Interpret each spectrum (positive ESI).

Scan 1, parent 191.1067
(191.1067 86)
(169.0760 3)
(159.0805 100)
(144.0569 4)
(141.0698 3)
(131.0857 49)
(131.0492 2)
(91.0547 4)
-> Composition C12H15O2+; not identified further. Elutes at 4.1 min.
Fragment ions: 191.1067: precursor | 159.0805: C11H11O+ (loss of CH4O) | 131.0857: C10H11+ (loss of C2H4O2) | 91.0547: C7H7+

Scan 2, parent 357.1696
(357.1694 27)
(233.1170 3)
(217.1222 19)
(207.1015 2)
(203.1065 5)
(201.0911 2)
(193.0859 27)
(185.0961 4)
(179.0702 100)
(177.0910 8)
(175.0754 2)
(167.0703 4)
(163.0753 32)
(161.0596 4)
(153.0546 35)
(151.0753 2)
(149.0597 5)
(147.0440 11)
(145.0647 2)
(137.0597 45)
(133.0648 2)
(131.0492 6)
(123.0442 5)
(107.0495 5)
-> Composition C21H25O5+; not identified further. Elutes at 4.1 min.
Fragment ions: 357.1694: precursor | 217.1222: C14H17O2+ | 203.1065: C13H15O2+ | 193.0859: C11H13O3+ | 179.0702: C10H11O3+ | 177.0910: C11H13O2+ | 167.0703: C9H11O3+ | 163.0753: C10H11O2+ | 153.0546: C8H9O3+ | 149.0597: C9H9O2+ | 147.0440: C9H7O2+ | 131.0492: C9H7O+ | 123.0442: C7H7O2+ | 107.0495: C7H7O+

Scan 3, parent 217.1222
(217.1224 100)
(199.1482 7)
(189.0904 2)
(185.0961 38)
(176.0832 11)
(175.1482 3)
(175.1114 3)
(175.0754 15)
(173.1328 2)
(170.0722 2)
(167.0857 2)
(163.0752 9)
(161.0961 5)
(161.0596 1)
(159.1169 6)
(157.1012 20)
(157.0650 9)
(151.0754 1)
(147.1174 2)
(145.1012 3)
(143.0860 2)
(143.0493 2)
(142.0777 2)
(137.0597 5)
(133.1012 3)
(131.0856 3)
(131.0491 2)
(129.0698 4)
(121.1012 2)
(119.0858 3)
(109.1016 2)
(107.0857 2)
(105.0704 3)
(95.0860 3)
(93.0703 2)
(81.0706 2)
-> Composition C14H17O2+; not identified further. Co-elutes with scan 2, which gives this ion as a fragment: possibly formed in the source. Elutes at 4.1 min.
Fragment ions: 217.1224: precursor | 189.0904: C12H13O2+ (loss of C2H4) | 185.0961: C13H13O+ (loss of CH4O) | 176.0832: C11H12O2+• | 175.1114: C12H15O+ (loss of C2H2O) | 175.0754: C11H11O2+ (loss of C3H6) | 173.1328: C13H17+ (loss of CO2) | 167.0857: C13H11+ (loss of CH6O2) | 163.0752: C10H11O2+ (loss of C4H6) | 161.0961: C11H13O+ (loss of C3H4O) | 159.1169: C12H15+ (loss of C2H2O2) | 157.1012: C12H13+ (loss of C2H4O2) | 157.0650: C11H9O+ (loss of C3H8O) | 147.1174: C11H15+ (loss of C3H2O2) | 145.1012: C11H13+ (loss of C3H4O2) | 143.0860: C11H11+ (loss of C3H6O2) | 143.0493: C10H7O+ (loss of C4H10O) | 133.1012: C10H13+ (loss of C4H4O2) | 131.0856: C10H11+ (loss of C4H6O2) | 131.0491: C9H7O+ (loss of C5H10O) | 129.0698: C10H9+ (loss of C4H8O2) | 121.1012: C9H13+ (loss of C5H4O2) | 119.0858: C9H11+ (loss of C5H6O2) | 109.1016: C8H13+ | 107.0857: C8H11+ | 105.0704: C8H9+ | 95.0860: C7H11+ | 93.0703: C7H9+ | 81.0706: C6H9+

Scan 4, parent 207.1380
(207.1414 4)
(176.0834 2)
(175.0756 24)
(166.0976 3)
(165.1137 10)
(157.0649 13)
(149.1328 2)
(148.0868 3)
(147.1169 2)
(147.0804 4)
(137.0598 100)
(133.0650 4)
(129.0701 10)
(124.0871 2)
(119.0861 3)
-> Composition C13H19O2+; not identified further. Elutes at 4.1 min.
Fragment ions: 147.0804: C10H11O+ (loss of C3H8O) | 129.0701: C10H9+ (loss of C3H10O2)

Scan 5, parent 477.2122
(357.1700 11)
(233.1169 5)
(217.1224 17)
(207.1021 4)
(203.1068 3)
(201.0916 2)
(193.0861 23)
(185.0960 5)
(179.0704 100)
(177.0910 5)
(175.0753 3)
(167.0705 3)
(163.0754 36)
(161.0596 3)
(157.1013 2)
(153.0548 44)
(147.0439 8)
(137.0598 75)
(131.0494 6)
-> Ion C25H33O9+, likely [M+H]+ of C25H32O9; structure open. Elutes at 4.1 min.
Fragment ions: 357.1700: C21H25O5+ | 233.1169: C14H17O3+ | 217.1224: C14H17O2+ | 193.0861: C11H13O3+ | 185.0960: C13H13O+ | 179.0704: C10H11O3+ | 177.0910: C11H13O2+ | 163.0754: C10H11O2+ | 153.0548: C8H9O3+ | 147.0439: C9H7O2+ | 131.0494: C9H7O+
Candidates for C25H32O9 [M+H]+, with the chance of each: COc1cc(CCC(CC(CCc2cc(O)c(O)c(OC)c2)OC(C)=O)OC(C)=O)ccc1O, p=46% | other, p=54%

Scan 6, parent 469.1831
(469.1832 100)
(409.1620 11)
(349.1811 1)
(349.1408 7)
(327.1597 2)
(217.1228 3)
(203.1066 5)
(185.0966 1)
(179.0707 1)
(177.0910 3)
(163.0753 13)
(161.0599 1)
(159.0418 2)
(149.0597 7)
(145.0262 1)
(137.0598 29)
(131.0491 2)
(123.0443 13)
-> Composition C24H30NaO8+; not identified further. Class: Diarylheptanoids. May be an in-source fragment. Elutes at 4.1 min.
Fragment ions: 469.1832: precursor | 409.1620: C22H26NaO6+ (loss of C2H4O2) | 349.1408: C20H22NaO4+ | 327.1597: C20H23O4+ | 217.1228: C14H17O2+ | 203.1066: C13H15O2+ | 185.0966: C13H13O+ | 177.0910: C11H13O2+ | 163.0753: C10H11O2+ | 159.0418: C8H8NaO2+ | 149.0597: C9H9O2+ | 131.0491: C9H7O+ | 123.0443: C7H7O2+

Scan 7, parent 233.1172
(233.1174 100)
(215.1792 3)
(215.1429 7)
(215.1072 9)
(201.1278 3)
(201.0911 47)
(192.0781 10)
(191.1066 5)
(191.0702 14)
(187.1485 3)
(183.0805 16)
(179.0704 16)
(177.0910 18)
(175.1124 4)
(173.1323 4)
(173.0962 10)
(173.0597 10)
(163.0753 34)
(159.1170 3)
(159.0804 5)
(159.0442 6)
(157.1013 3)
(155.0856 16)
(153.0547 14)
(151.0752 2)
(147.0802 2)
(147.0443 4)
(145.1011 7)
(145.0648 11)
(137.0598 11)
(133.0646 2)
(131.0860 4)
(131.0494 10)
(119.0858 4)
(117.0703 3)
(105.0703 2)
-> Composition C14H17O3+; not identified further. May be an in-source fragment. Elutes at 4.1 min.
Fragment ions: 233.1174: precursor | 215.1072: C14H15O2+ (loss of H2O) | 201.0911: C13H13O2+ (loss of CH4O) | 192.0781: C11H12O3+• | 191.1066: C12H15O2+ (loss of C2H2O) | 191.0702: C11H11O3+ (loss of C3H6) | 183.0805: C13H11O+ (loss of CH6O2) | 179.0704: C10H11O3+ (loss of C4H6) | 177.0910: C11H13O2+ (loss of C3H4O) | 175.1124: C12H15O+ (loss of C2H2O2) | 173.0962: C12H13O+ (loss of C2H4O2) | 173.0597: C11H9O2+ (loss of C3H8O) | 163.0753: C10H11O2+ (loss of C4H6O) | 159.1170: C12H15+ (loss of C2H2O3) | 159.0804: C11H11O+ (loss of C3H6O2) | 159.0442: C10H7O2+ (loss of C4H10O) | 157.1013: C12H13+ (loss of C2H4O3) | 155.0856: C12H11+ (loss of C2H6O3) | 153.0547: C8H9O3+ (loss of C6H8) | 151.0752: C9H11O2+ (loss of C5H6O) | 147.0802: C10H11O+ (loss of C4H6O2) | 147.0443: C9H7O2+ (loss of C5H10O) | 145.1011: C11H13+ (loss of C3H4O3) | 145.0648: C10H9O+ (loss of C4H8O2) | 133.0646: C9H9O+ | 131.0860: C10H11+ | 131.0494: C9H7O+ | 119.0858: C9H11+ | 117.0703: C9H9+ | 105.0703: C8H9+

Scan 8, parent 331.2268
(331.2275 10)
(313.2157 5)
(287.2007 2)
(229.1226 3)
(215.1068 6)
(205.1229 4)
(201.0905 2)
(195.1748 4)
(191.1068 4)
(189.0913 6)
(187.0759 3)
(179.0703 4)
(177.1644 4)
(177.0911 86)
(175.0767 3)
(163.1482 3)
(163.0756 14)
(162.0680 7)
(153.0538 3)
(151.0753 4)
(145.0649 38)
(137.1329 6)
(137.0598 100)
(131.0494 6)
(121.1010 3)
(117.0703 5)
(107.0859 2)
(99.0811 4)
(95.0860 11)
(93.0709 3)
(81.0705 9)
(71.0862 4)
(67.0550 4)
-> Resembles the [M+H-H2O]+ spectrum of 6-Gingerol (CCCCCC(O)CC(=O)CCc1ccc(O)c(OC)c1, m/z 277.1798); the precursor differs by +C4H6. Ion formula C21H31O3+. The scaffold is a hypothesis. Elutes at 4.1 min.
Fragment ions: 331.2275: precursor | 313.2157: C21H29O2+ (loss of H2O) | 229.1226: C15H17O2+ | 215.1068: C14H15O2+ | 195.1748: C13H23O+ | 191.1068: C12H15O2+ | 189.0913: C12H13O2+ | 179.0703: C10H11O3+ | 177.1644: C13H21+ | 177.0911: C11H13O2+ | 163.0756: C10H11O2+ | 145.0649: C10H9O+ | 137.1329: C10H17+ | 131.0494: C9H7O+ | 117.0703: C9H9+

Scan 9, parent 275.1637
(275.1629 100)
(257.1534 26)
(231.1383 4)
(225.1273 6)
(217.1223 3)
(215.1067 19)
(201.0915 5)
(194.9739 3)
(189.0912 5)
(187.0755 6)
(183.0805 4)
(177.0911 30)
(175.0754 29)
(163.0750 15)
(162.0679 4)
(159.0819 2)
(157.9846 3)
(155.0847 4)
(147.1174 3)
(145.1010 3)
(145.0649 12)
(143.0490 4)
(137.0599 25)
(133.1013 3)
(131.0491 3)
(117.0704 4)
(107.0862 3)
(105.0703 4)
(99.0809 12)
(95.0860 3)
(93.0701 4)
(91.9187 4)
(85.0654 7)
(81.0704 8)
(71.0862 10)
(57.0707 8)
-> No annotation. Elutes at 4.2 min.

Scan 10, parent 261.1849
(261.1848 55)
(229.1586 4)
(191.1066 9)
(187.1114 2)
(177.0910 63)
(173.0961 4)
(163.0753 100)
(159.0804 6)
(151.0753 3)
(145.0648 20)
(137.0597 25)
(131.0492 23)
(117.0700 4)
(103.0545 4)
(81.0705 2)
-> Composition C17H25O2+; not identified further. Class: Phenols. Elutes at 4.2 min.
Fragment ions: 261.1848: precursor | 229.1586: C16H21O+ (loss of CH4O) | 191.1066: C12H15O2+ (loss of C5H10) | 177.0910: C11H13O2+ (loss of C6H12) | 163.0753: C10H11O2+ (loss of C7H14) | 159.0804: C11H11O+ | 145.0648: C10H9O+ | 131.0492: C9H7O+

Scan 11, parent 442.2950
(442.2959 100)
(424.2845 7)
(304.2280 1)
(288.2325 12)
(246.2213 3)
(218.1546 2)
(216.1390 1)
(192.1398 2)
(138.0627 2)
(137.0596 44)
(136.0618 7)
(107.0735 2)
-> Best ion formula, uncertain: C27H40NO4+. Elutes at 4.2 min.
Fragment ions: 442.2959: precursor | 424.2845: C27H38NO3+ (loss of H2O) | 288.2325: C19H30NO+ | 246.2213: C17H28N+ | 218.1546: C14H20NO+

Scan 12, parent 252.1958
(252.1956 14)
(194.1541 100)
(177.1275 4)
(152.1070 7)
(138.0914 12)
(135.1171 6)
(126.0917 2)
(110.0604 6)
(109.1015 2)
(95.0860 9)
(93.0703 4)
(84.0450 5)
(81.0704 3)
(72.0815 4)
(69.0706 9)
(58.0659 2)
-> Composition C15H26NO2+; not identified further. Elutes at 4.2 min.
Fragment ions: 252.1956: precursor | 194.1541: C12H20NO+ (loss of C3H6O) | 152.1070: C9H14NO+ | 138.0914: C8H12NO+ | 135.1171: C10H15+ | 110.0604: C6H8NO+ | 95.0860: C7H11+ | 93.0703: C7H9+ | 84.0450: C4H6NO+ | 72.0815: C4H10N+ | 69.0706: C5H9+

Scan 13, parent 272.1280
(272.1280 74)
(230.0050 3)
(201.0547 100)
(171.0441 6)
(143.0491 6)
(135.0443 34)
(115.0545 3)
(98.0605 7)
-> Composition C16H18NO3+; not identified further. Elutes at 4.2 min.
Fragment ions: 272.1280: precursor | 201.0547: C12H9O3+ (loss of C4H9N) | 171.0441: C11H7O2+ | 143.0491: C10H7O+ | 135.0443: C8H7O2+ | 98.0605: C5H8NO+

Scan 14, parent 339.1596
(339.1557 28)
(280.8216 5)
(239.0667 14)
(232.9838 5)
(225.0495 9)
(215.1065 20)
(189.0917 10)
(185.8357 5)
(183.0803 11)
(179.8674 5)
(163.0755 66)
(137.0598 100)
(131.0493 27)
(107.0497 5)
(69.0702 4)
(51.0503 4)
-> Composition C21H23O4+; not identified further. Elutes at 4.3 min.
Fragment ions: 339.1557: precursor | 215.1065: C14H15O2+ | 189.0917: C12H13O2+ | 183.0803: C13H11O+ | 163.0755: C10H11O2+ | 131.0493: C9H7O+ | 107.0497: C7H7O+ | 69.0702: C5H9+

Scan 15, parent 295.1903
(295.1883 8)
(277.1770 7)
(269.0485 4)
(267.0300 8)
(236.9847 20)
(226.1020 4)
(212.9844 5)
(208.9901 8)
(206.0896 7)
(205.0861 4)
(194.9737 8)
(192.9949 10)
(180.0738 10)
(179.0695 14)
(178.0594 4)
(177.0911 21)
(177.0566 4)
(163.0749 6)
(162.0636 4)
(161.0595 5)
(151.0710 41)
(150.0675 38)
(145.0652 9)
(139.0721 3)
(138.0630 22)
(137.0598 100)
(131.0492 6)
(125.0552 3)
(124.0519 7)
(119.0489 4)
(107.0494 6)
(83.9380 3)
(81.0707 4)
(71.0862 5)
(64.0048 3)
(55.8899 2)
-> Composition C17H27O4+; not identified further. Elutes at 4.3 min.
Fragment ions: 295.1883: precursor | 177.0911: C11H13O2+ | 163.0749: C10H11O2+ | 161.0595: C10H9O2+ | 150.0675: C9H10O2+• | 145.0652: C10H9O+ | 131.0492: C9H7O+ | 107.0494: C7H7O+ | 81.0707: C6H9+ | 71.0862: C5H11+
Candidates for C17H26O4 [M+H]+, with the chance of each: 6-Gingerol, CCCCCC(O)CC(=O)CCc1ccc(O)c(OC)c1, p=7% | 10-(4-hydroxy-3-methoxyphenyl)decanoic acid, COc1cc(CCCCCCCCCC(=O)O)ccc1O, p=5% | 2-[(4-hydroxy-3-methoxyphenyl)methyl]nonanoic acid, CCCCCCCC(Cc1ccc(O)c(OC)c1)C(=O)O, p=3% | other, p=85%

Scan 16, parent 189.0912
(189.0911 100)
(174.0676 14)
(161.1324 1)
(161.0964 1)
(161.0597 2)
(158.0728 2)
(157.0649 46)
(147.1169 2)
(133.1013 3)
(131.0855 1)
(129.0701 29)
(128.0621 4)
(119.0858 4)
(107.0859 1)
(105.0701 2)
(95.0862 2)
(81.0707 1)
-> Composition C12H13O2+; not identified further. Elutes at 4.3 min.
Fragment ions: 189.0911: precursor | 174.0676: C11H10O2+• | 157.0649: C11H9O+ (loss of CH4O) | 133.1013: C10H13+ (loss of C2O2) | 129.0701: C10H9+ (loss of C2H4O2) | 119.0858: C9H11+ (loss of C3H2O2)

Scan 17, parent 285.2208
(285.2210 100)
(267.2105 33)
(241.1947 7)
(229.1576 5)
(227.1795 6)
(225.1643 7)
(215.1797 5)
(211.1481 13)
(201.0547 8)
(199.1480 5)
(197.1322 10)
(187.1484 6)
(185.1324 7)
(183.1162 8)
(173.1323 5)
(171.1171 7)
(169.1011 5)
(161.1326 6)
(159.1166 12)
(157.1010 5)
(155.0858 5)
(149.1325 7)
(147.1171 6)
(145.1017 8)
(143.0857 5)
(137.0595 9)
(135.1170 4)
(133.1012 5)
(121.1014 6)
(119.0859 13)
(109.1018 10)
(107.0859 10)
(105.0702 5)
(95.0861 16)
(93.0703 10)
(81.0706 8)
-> Composition C20H29O+; not identified further. Elutes at 4.3 min.
Fragment ions: 285.2210: precursor | 267.2105: C20H27+ (loss of H2O) | 241.1947: C18H25+ (loss of C2H4O) | 227.1795: C17H23+ (loss of C3H6O) | 225.1643: C17H21+ (loss of C3H8O) | 215.1797: C16H23+ (loss of C4H6O) | 211.1481: C16H19+ (loss of C4H10O) | 199.1480: C15H19+ (loss of C5H10O) | 197.1322: C15H17+ (loss of C5H12O) | 187.1484: C14H19+ (loss of C6H10O) | 185.1324: C14H17+ | 183.1162: C14H15+ | 173.1323: C13H17+ | 171.1171: C13H15+ | 169.1011: C13H13+ | 161.1326: C12H17+ | 159.1166: C12H15+ | 157.1010: C12H13+ | 155.0858: C12H11+ | 149.1325: C11H17+ | 147.1171: C11H15+ | 145.1017: C11H13+ | 143.0857: C11H11+ | 135.1170: C10H15+ | 133.1012: C10H13+ | 121.1014: C9H13+ | 119.0859: C9H11+ | 109.1018: C8H13+ | 107.0859: C8H11+ | 105.0702: C8H9+ | 95.0861: C7H11+ | 93.0703: C7H9+ | 81.0706: C6H9+

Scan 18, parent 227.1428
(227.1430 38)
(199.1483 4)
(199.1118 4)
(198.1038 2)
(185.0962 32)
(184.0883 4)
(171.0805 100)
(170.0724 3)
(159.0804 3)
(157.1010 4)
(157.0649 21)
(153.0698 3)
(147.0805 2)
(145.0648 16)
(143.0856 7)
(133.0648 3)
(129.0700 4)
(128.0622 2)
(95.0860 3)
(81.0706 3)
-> Composition C16H19O+; not identified further. Elutes at 4.3 min.
Fragment ions: 227.1430: precursor | 185.0962: C13H13O+ (loss of C3H6) | 171.0805: C12H11O+ (loss of C4H8) | 157.0649: C11H9O+ (loss of C5H10) | 145.0648: C10H9O+ (loss of C6H10) | 143.0856: C11H11+ (loss of C5H8O) | 129.0700: C10H9+ (loss of C6H10O)

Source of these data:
Source given for the study: Homo sapiens
Instrument: Q Exactive
Study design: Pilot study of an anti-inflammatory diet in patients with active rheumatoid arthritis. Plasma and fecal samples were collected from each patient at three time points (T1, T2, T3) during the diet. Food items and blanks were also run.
Material: food: ginger
Method: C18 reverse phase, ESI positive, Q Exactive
Extract: methanol-water (1:1)
Data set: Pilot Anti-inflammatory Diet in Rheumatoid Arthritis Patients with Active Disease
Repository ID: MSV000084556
